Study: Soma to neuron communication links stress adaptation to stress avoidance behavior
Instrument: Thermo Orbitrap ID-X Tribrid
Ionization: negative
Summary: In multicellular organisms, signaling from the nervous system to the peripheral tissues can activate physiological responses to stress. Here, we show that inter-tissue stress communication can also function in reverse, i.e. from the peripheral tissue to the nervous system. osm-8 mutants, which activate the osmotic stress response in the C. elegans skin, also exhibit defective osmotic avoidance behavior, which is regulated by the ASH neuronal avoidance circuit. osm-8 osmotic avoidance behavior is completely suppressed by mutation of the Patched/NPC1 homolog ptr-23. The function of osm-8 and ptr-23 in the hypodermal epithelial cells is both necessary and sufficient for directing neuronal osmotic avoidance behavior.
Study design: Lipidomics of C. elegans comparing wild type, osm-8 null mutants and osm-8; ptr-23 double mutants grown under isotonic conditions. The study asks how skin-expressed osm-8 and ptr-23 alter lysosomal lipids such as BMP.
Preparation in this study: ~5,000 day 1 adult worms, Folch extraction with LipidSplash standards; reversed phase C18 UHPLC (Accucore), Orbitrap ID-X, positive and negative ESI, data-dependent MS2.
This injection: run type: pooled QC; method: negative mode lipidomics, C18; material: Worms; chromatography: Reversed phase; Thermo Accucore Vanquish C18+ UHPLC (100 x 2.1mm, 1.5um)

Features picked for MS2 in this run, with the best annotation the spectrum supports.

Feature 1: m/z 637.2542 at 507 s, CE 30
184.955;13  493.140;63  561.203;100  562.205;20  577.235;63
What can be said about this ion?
Fragment formulas: 577.235 C33H35F2N2O3S-, 561.203 C32H31F2N2O3S-, 493.140 C27H23F2N2O3S-. The ion is best explained as C35H39F2N2O5S-.

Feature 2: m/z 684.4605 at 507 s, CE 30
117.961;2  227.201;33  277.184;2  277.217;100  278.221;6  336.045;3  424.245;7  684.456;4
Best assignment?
Fragment formulas: 277.217 C18H29O2-, 227.201 C14H27O2-. C37H67NO8P-; most likely C37H68NO8P as [M-H]-. No structure assigned. Likely class: Glycerophospholipids. Estimated probability 1.00.

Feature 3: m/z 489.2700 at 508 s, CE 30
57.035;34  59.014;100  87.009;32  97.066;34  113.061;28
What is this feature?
Fragment formulas: 113.061 C6H9O2-, 97.066 C6H9O-, 87.009 C3H3O3-, 59.014 C2H3O2-, 57.035 C3H5O-. Composition C24H41O10-; not identified further. Estimated probability 0.94.

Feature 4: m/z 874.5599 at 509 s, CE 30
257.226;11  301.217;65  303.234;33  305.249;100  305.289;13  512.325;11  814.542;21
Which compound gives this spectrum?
Fragment formulas: 305.249 C20H33O2-, 303.234 C20H31O2-, 301.217 C20H29O2-. PC 40:8, C48H80NO8P, [M+HCOO]-; phosphatidylcholine by its class-specific fragments. Sum composition; the individual chains are not resolved.

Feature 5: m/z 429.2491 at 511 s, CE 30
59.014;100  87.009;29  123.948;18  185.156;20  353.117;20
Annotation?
Main product ions: 87.009 C3H3O3-, 59.014 C2H3O2-. Composition C22H37O8-; not identified further. Estimated probability 0.91.

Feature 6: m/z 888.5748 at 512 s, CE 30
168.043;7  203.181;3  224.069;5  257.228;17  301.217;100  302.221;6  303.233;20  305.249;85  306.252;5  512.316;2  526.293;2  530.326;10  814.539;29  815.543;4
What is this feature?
Head-group and chain ions give phosphatidylcholine: PC 20:3_20:5, C48H80NO8P, [M+CH3COO]-. Chain lengths come from the fragments; sn-positions and double-bond positions are open.

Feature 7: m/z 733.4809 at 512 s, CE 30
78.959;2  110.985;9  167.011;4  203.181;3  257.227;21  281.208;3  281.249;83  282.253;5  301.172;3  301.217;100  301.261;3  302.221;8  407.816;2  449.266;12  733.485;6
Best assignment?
Peaks explained: 301.217 C20H29O2-, 281.249 C18H33O2-, 257.227 C19H29-. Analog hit: PE 38:6 | [M-H]- | delta -29.0265 | -CH3N. Formula C42H71O8P, [M-H]-.

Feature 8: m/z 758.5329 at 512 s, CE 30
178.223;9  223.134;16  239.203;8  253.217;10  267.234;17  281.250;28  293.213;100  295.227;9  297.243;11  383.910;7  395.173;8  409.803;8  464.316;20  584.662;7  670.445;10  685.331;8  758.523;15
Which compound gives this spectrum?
Assigned ions: 464.316 C23H47NO6P-, 293.213 C18H29O3-. Composition C41H77NO9P-; not identified further. Likely class: Glycerophospholipids. Estimated probability 0.98.

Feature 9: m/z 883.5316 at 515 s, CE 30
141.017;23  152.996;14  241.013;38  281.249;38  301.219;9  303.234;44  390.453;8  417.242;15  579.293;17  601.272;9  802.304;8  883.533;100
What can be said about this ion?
Assigned ions: 281.249 C18H33O2-, 241.013 C6H10O8P-. [M-H]- of PI 18:1_20:4, C47H81O13P (rule-based lipid annotation). Chain lengths come from the fragments; sn-positions and double-bond positions are open.

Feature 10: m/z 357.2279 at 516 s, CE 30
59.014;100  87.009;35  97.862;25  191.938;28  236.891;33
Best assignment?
Fragments: 87.009 C3H3O3-, 59.014 C2H3O2-. Composition C19H33O6-; not identified further. Estimated probability 0.93.

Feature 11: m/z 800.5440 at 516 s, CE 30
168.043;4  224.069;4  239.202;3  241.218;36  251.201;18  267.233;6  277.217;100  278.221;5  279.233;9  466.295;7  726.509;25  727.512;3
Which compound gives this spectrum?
Peaks explained: 277.217 C18H29O2-, 241.218 C15H29O2-. Lipid: PC 15:0_18:3 (C41H76NO8P, [M+CH3COO]-). Double-bond positions are not determined.

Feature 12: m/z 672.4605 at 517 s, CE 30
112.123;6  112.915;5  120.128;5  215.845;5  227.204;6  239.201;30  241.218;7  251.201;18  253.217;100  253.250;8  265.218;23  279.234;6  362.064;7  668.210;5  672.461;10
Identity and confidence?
C36H67NO8P-; most likely C36H68NO8P as [M-H]-. No structure assigned. Likely class: Glycerophospholipids. Estimated probability 0.97.

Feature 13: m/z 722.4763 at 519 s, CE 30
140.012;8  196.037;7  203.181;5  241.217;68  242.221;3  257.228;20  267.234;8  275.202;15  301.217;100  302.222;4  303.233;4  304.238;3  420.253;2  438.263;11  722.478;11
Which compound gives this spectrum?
Main product ions: 301.217 C20H29O2-, 257.228 C19H29-, 241.217 C15H29O2-. Level 3: PE 15:0_20:5 | C40H70NO8P | [M-H]-. Double-bond positions are not determined.

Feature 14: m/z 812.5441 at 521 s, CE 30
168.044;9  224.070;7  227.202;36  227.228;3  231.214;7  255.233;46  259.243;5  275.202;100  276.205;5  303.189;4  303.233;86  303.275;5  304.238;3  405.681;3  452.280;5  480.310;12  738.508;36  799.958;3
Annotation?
Assigned ions: 303.233 C20H31O2-, 275.202 C18H27O2-, 255.233 C16H31O2-. PC 34:4, C42H76NO8P, [M+CH3COO]-; phosphatidylcholine by its class-specific fragments. Sum composition; the individual chains are not resolved.

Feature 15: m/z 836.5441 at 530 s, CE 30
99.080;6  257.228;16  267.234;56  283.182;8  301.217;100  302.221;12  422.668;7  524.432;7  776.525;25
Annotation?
Peaks explained: 776.525 C44H75NO8P-, 301.217 C20H29O2-, 267.234 C17H31O2-, 257.228 C19H29-. Level 3: PC 17:1_20:5 | C45H78NO8P | [M+HCOO]-. Double-bond positions are not determined.

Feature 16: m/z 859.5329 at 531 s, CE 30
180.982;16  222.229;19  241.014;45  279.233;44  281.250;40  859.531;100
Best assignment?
C45H80O13P-; most likely C45H81O13P as [M-H]-. No structure assigned. Estimated probability 0.93.

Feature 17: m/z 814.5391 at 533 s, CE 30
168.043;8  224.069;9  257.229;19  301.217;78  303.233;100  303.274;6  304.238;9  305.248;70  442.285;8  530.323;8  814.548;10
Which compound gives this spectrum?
Fragments: 305.248 C20H33O2-, 303.233 C20H31O2-, 301.217 C20H29O2-. C47H77NO8P-; most likely C47H78NO8P as [M-H]-. No structure assigned. Likely class: Glycerophospholipids. Estimated probability 1.00.
Candidates for C47H78NO8P [M-H]-, with the chance of each: CCC=CCC=CCC=CCC=CCC=CCCCC(=O)OC(COC(=O)CCCCCCC=CCC=CCC=CCCCCC)COP(=O)(O)OCCN(C)C: 44%; other: 56%

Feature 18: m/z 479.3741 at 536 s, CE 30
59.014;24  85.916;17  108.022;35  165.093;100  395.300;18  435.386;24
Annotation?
Fragment formulas: 165.093 C10H13O2-, 59.014 C2H3O2-. C29H51O5-; most likely C29H52O5 as [M-H]-. No structure assigned. Estimated probability 0.96.

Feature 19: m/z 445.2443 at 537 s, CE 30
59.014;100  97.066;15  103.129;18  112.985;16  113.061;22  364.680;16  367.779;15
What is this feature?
Peaks explained: 113.061 C6H9O2-, 97.066 C6H9O-, 59.014 C2H3O2-. Composition C22H37O9-; not identified further. Estimated probability 0.91.

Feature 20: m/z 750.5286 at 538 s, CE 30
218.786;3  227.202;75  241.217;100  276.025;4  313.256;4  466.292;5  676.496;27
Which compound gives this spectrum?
Main product ions: 241.217 C15H29O2-, 227.202 C14H27O2-. [M+CH3COO]- of PC 14:0_15:0, C37H74NO8P (rule-based lipid annotation). The spectrum gives chain length, not branching or attachment site.

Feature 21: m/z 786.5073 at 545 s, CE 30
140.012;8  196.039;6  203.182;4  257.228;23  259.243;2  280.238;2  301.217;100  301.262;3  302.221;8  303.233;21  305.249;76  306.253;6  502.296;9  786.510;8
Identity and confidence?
Fragment formulas: 305.249 C20H33O2-, 303.233 C20H31O2-, 301.217 C20H29O2-, 257.228 C19H29-. Lipid: PE 20:3_20:5 (C45H74NO8P, [M-H]-). Double-bond positions are not determined.

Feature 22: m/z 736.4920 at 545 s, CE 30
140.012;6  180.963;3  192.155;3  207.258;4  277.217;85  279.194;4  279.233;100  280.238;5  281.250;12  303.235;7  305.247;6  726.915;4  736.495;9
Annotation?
Peaks explained: 279.233 C18H31O2-, 277.217 C18H29O2-, 140.012 C2H7NO4P-. Level 3: PE 18:2_18:3 | C41H72NO8P | [M-H]-.

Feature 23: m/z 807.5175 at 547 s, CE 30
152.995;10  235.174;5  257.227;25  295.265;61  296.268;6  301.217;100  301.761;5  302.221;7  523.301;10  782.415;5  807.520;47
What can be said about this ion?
Fragment formulas: 301.217 C20H29O2-, 295.265 C19H35O2-, 257.227 C19H29-, 152.995 C3H6O5P-. PG 19:1_20:5, C45H77O10P, [M-H]-; phosphatidylglycerol (or its isomer BMP) by its class-specific fragments. Chain lengths come from the fragments; sn-positions and double-bond positions are open.

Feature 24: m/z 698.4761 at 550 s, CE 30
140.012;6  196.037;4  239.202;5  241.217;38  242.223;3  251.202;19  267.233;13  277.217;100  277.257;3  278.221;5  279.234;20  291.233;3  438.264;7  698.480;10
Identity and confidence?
Main product ions: 279.234 C18H31O2-, 277.217 C18H29O2-, 241.217 C15H29O2-. Lipid: PE 33:3 (C38H70NO8P, [M-H]-).

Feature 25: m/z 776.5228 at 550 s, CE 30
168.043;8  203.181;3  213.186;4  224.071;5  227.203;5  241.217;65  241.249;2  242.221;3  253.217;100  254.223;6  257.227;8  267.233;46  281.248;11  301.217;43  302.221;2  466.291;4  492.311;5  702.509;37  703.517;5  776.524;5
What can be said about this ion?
Assigned ions: 301.217 C20H29O2-, 281.248 C18H33O2-, 267.233 C17H31O2-, 253.217 C16H29O2-, 241.217 C15H29O2-, 168.043 C4H11NO4P-. C44H75NO8P-; most likely C44H76NO8P as [M-H]-. No structure assigned. Likely class: Glycerophospholipids. Estimated probability 0.95.
